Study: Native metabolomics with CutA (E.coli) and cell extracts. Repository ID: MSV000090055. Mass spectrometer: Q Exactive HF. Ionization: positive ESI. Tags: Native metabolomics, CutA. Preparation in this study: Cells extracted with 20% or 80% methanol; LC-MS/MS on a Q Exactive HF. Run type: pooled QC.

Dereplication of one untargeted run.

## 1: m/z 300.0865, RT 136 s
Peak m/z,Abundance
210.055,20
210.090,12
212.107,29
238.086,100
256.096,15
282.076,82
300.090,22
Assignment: C16H14NO5+; most likely C16H13NO5 as [M+H]+. No structure assigned.
Annotated peaks: 300.090: C16H14NO5+ (precursor) | 282.076: C16H12NO4+ loss of H2O | 238.086: C15H12NO2+ loss of CH2O3 | 212.107: C14H14NO+ loss of C2O4 | 210.055: C13H8NO2+ loss of C3H6O3

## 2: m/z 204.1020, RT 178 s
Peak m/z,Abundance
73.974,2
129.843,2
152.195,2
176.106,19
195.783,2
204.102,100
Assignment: The ion is C12H14NO2+.
Annotated peaks: 204.102: C12H14NO2+ (precursor) | 176.106: C11H14NO+ loss of CO

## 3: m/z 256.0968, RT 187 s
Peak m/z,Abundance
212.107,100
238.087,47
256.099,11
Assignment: C15H14NO3+; most likely C15H13NO3 as [M+H]+. No structure assigned.
Annotated peaks: 256.099: C15H14NO3+ (precursor) | 238.087: C15H12NO2+ loss of H2O | 212.107: C14H14NO+ loss of CO2
